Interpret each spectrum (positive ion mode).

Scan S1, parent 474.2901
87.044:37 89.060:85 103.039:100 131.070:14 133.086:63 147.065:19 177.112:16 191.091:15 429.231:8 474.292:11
C20H44NO11+; most likely C20H40O11 as [M+NH4]+. No structure assigned. (p = 0.97). tR 154 s.
Annotated peaks: m/z 87.044 C4H7O2+; m/z 89.060 C4H9O2+; m/z 103.039 C4H7O3+; m/z 131.070 C6H11O3+; m/z 147.065 C6H11O4+; m/z 177.112 C8H17O4+; m/z 191.091 C8H15O5+; m/z 429.231 C18H37O11+ (C2H7N lost); m/z 474.292 precursor
Structure candidates for C20H40O11 [M+NH4]+, most likely first: CCOC(=O)COCCOCCOCCOCCOCCOCCOCCOCCO (in silico), p=19%; none of these, p=81%

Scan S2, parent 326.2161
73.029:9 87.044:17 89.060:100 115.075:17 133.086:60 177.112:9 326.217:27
C14H32NO7+; most likely C14H28O7 as [M+NH4]+. No structure assigned. (p = 0.93). tR 155 s.
Annotated peaks: m/z 73.029 C3H5O2+; m/z 87.044 C4H7O2+; m/z 89.060 C4H9O2+; m/z 115.075 C6H11O2+; m/z 177.112 C8H17O4+; m/z 326.217 precursor
Structure candidates, most likely first: 21-Crown-7, C1COCCOCCOCCOCCOCCOCCO1 as [M+NH4]+, p=45%; C=COCCOCCOCCOCCOCCOCCO as [M+NH4]+, p=12%; 2-methyl-1,3,6,9,12,15,18-heptaoxacycloicosane, CC1OCCOCCOCCOCCOCCOCCO1 as [M+NH4]+, p=7%; NCCOCCOCCOCCOCCOCCOCCO as [M+H]+, p=3%; none of these, p=33%

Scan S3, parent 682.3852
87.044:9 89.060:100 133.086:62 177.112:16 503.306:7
C28H60NO17+; most likely C28H56O17 as [M+NH4]+. No structure assigned. Likely class: Organooxygen compounds. (p = 0.94). tR 161 s.
Annotated peaks: m/z 87.044 C4H7O2+; m/z 89.060 C4H9O2+; m/z 177.112 C8H17O4+; m/z 503.306 C22H47O12+
Structure candidates for C28H56O17 [M+NH4]+, most likely first: OCCOCCOCCOCCOCCOCCOCCOCCOCCOCCOCCOC1OC(CO)C(O)C(O)C1O (in silico), p=16%; none of these, p=84%

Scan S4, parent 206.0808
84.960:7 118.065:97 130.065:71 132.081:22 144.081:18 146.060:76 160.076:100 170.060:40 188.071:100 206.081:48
Indolelactic acid, C11H11NO3, [M+H]+, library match (level 2). SMILES OC(Cc1c[nH]c2ccccc12)C(=O)O. Class: Organoheterocyclic compounds > Indoles and derivatives. tR 165 s.
Annotated peaks: m/z 118.065 C8H8N+ (*c1c[nH]c2ccccc12); m/z 130.065 C9H8N+ indolylmethyl (quinolinium); m/z 132.081 C9H10N+ (*Cc1c[nH]c2ccccc12); m/z 144.081 C10H10N+ (CH2O3 lost); m/z 146.060 C9H8NO+ (C2H4O2 lost); m/z 160.076 C10H10NO+ (CH2O2 lost); m/z 170.060 C11H8NO+ (2 H2O lost); m/z 188.071 C11H10NO2+ (H2O lost); m/z 206.081 precursor

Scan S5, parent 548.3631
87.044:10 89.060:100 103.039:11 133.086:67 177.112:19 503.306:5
C24H54NO12+; most likely C24H50O12 as [M+NH4]+. No structure assigned. Likely class: Organooxygen compounds. (p = 0.94). tR 171 s.
Annotated peaks: m/z 87.044 C4H7O2+; m/z 89.060 C4H9O2+; m/z 103.039 C4H7O3+; m/z 177.112 C8H17O4+; m/z 503.306 C22H47O12+ (C2H7N lost)
Structure candidates for C24H50O12 [M+NH4]+, most likely first: CCOCCOCCOCCOCCOCCOCCOCCOCCOCCOCCOCCO (in silico), p=13%; none of these, p=87%

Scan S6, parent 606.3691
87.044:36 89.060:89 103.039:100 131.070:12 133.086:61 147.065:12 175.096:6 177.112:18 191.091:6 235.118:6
C26H56NO14+; most likely C26H52O14 as [M+NH4]+. No structure assigned. (p = 0.99). tR 178 s.
Annotated peaks: m/z 87.044 C4H7O2+; m/z 89.060 C4H9O2+; m/z 103.039 C4H7O3+; m/z 131.070 C6H11O3+; m/z 147.065 C6H11O4+; m/z 175.096 C8H15O4+; m/z 177.112 C8H17O4+; m/z 191.091 C8H15O5+; m/z 235.118 C10H19O6+
Structure candidates for C26H52O14 [M+NH4]+, most likely first: CCOC(=O)COCCOCCOCCOCCOCCOCCOCCOCCOCCOCCOCCO (in silico), p=11%; COC(=O)CCOCCOCCOCCOCCOCCOCCOCCOCCOCCOCCOCCO, p=6%; none of these, p=83%

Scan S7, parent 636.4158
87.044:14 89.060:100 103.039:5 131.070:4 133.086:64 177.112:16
C28H62NO14+; most likely C28H58O14 as [M+NH4]+. No structure assigned. Likely class: Organooxygen compounds. (p = 0.94). tR 182 s.
Annotated peaks: m/z 87.044 C4H7O2+; m/z 89.060 C4H9O2+; m/z 103.039 C4H7O3+; m/z 131.070 C6H11O3+; m/z 177.112 C8H17O4+
Structure candidates for C28H58O14 [M+NH4]+, most likely first: CCOCCOCCOCCOCCOCCOCCOCCOCCOCCOCCOCCOCCOCCO, p=19%; OCCOCCOCCOCCOCCOCCOCCCCOCCOCCOCCOCCOCCOCCO (in silico), p=13%; none of these, p=68%

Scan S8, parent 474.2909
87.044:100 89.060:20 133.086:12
C20H44NO11+; most likely C20H40O11 as [M+NH4]+. No structure assigned. Likely class: Organooxygen compounds. (p = 1.00). tR 185 s.
Annotated peaks: m/z 87.044 C4H7O2+; m/z 89.060 C4H9O2+
Structure candidates for C20H40O11 [M+NH4]+, most likely first: CC(=O)OCCOCCOCCOCCOCCOCCOCCOCCOCCO (in silico), p=23%; none of these, p=77%

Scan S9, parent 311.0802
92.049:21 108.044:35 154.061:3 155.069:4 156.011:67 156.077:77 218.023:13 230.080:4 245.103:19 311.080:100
Putatively Sulfadimethoxine (C12H14N4O4S, [M+H]+): COc1cc(NS(=O)(=O)c2ccc(N)cc2)nc(OC)n1 Could also be Sulfadoxine (COc1ncnc(NS(=O)(=O)c2ccc(N)cc2)c1OC). (Benzenoids > Benzene and substituted derivatives). tR 215 s.
Annotated peaks: m/z 92.049 C6H6N+; m/z 108.044 C6H6NO+; m/z 154.061 C6H8N3O2+; m/z 156.011 C6H6NO2S+; m/z 156.077 C6H10N3O2+; m/z 218.023 C6H8N3O4S+ (C6H7N lost); m/z 245.103 C12H13N4O2+ (H2O2S lost); m/z 311.080 precursor

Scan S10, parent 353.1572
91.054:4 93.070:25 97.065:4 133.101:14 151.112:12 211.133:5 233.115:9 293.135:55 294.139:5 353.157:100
C16H26NaO7+; most likely C16H26O7 as [M+Na]+. No structure assigned. (p = 0.95). tR 247 s.
Annotated peaks: m/z 91.054 C7H7+; m/z 93.070 C7H9+; m/z 97.065 C6H9O+; m/z 151.112 C10H15O+; m/z 211.133 C12H19O3+; m/z 233.115 C12H18NaO3+; m/z 293.135 C14H22NaO5+ (C2H4O2 lost); m/z 353.157 precursor

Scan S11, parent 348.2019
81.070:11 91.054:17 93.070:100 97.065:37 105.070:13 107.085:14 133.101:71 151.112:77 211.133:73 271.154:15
C16H30NO7+; most likely C16H26O7 as [M+NH4]+. No structure assigned. (p = 1.00). tR 248 s.
Annotated peaks: m/z 81.070 C6H9+; m/z 91.054 C7H7+; m/z 93.070 C7H9+; m/z 97.065 C6H9O+; m/z 105.070 C8H9+; m/z 107.085 C8H11+; m/z 151.112 C10H15O+; m/z 211.133 C12H19O3+; m/z 271.154 C14H23O5+ (C2H7NO2 lost)

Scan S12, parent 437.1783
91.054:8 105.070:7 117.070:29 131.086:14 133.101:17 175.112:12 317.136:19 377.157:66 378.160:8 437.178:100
C20H30NaO9+; most likely C20H30O9 as [M+Na]+. No structure assigned. Likely class: Carboxylic acids and derivatives. (p = 0.99). tR 262 s.
Annotated peaks: m/z 91.054 C7H7+; m/z 105.070 C8H9+; m/z 117.070 C9H9+; m/z 131.086 C10H11+; m/z 175.112 C12H15O+; m/z 317.136 C16H22NaO5+; m/z 377.157 C18H26NaO7+ (C2H4O2 lost); m/z 437.178 precursor

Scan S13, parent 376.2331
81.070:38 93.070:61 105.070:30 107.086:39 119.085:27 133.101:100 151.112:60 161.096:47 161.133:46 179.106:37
C18H34NO7+; most likely C18H30O7 as [M+NH4]+. No structure assigned. (p = 0.96). tR 263 s.
Annotated peaks: m/z 81.070 C6H9+; m/z 93.070 C7H9+; m/z 105.070 C8H9+; m/z 107.086 C8H11+; m/z 119.085 C9H11+; m/z 151.112 C10H15O+; m/z 161.096 C11H13O+; m/z 161.133 C12H17+; m/z 179.106 C11H15O2+

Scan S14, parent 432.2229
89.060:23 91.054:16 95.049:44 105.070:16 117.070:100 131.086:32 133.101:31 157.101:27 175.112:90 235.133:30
C20H34NO9+; most likely C20H30O9 as [M+NH4]+. No structure assigned. (p = 0.99). tR 263 s.
Annotated peaks: m/z 89.060 C4H9O2+; m/z 91.054 C7H7+; m/z 95.049 C6H7O+; m/z 105.070 C8H9+; m/z 117.070 C9H9+; m/z 131.086 C10H11+; m/z 157.101 C12H13+; m/z 175.112 C12H15O+; m/z 235.133 C14H19O3+

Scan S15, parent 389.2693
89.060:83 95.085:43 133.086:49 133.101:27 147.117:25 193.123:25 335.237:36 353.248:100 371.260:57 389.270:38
Ion formula C24H37O4+; adduct and structure open. Likely class: Steroids and steroid derivatives. (p = 0.99). tR 266 s.
Annotated peaks: m/z 95.085 C7H11+; m/z 147.117 C11H15+; m/z 193.123 C12H17O2+; m/z 335.237 C24H31O+ (3 H2O lost); m/z 353.248 C24H33O2+ (2 H2O lost); m/z 389.270 precursor

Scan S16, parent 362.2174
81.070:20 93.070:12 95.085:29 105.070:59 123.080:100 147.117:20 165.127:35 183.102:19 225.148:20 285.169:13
C17H32NO7+; most likely C17H28O7 as [M+NH4]+. No structure assigned. Likely class: Carboxylic acids and derivatives. (p = 0.99). tR 267 s.
Annotated peaks: m/z 81.070 C6H9+; m/z 93.070 C7H9+; m/z 95.085 C7H11+; m/z 105.070 C8H9+; m/z 123.080 C8H11O+; m/z 147.117 C11H15+; m/z 165.127 C11H17O+; m/z 183.102 C10H15O3+; m/z 225.148 C13H21O3+; m/z 285.169 C15H25O5+ (C2H7NO2 lost)

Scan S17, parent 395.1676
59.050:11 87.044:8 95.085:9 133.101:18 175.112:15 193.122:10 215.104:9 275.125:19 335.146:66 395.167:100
C18H28NaO8+; most likely C18H28O8 as [M+Na]+. No structure assigned. Likely class: Carboxylic acids and derivatives. (p = 0.99). tR 268 s.
Annotated peaks: m/z 87.044 C4H7O2+; m/z 95.085 C7H11+; m/z 175.112 C12H15O+; m/z 193.122 C12H17O2+; m/z 215.104 C12H16NaO2+; m/z 275.125 C14H20NaO4+; m/z 335.146 C16H24NaO6+ (C2H4O2 lost); m/z 395.167 precursor
Structure candidates for C18H28O8 [M+Na]+, most likely first: CC(=O)OC(C)CC(CC(CC1CCCC(=O)O1)OC(C)=O)OC(C)=O (in silico), p=6%; CC(=O)OC(C)C(OC(C)=O)C(OC(C)=O)C1(C)OC(=O)CCC1(C)C, p=4%; none of these, p=90%

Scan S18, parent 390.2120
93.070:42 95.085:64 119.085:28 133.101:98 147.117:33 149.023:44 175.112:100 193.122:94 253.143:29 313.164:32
Ion formula C18H32NO8+; adduct and structure open. Likely class: Carboxylic acids and derivatives. (p = 1.00). tR 269 s.
Annotated peaks: m/z 93.070 C7H9+; m/z 95.085 C7H11+; m/z 119.085 C9H11+; m/z 147.117 C11H15+; m/z 149.023 C8H5O3+; m/z 175.112 C12H15O+; m/z 193.122 C12H17O2+; m/z 253.143 C14H21O4+; m/z 313.164 C16H25O6+ (C2H7NO2 lost)

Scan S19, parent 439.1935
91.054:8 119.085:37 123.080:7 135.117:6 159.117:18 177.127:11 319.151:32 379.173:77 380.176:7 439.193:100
C20H32NaO9+; most likely C20H32O9 as [M+Na]+. No structure assigned. Likely class: Carboxylic acids and derivatives. (p = 0.99). tR 270 s.
Annotated peaks: m/z 91.054 C7H7+; m/z 119.085 C9H11+; m/z 123.080 C8H11O+; m/z 135.117 C10H15+; m/z 159.117 C12H15+; m/z 177.127 C12H17O+; m/z 319.151 C16H24NaO5+; m/z 379.173 C18H28NaO7+ (C2H4O2 lost); m/z 439.193 precursor

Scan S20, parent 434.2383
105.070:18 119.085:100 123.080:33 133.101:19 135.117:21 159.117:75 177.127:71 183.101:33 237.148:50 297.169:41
C20H36NO9+; most likely C20H32O9 as [M+NH4]+. No structure assigned. Likely class: Carboxylic acids and derivatives. (p = 1.00). tR 270 s.
Annotated peaks: m/z 105.070 C8H9+; m/z 119.085 C9H11+; m/z 123.080 C8H11O+; m/z 135.117 C10H15+; m/z 159.117 C12H15+; m/z 177.127 C12H17O+; m/z 183.101 C10H15O3+; m/z 237.148 C14H21O3+; m/z 297.169 C16H25O5+

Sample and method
Species: Homo sapiens
Acquired on: Q Exactive
Study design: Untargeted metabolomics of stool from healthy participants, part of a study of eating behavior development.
Extract: ethanol-water (9:1)
Clinical group: healthy
Material: stool
Method: C18 RP-UHPLC, Q Exactive, positive mode
Title: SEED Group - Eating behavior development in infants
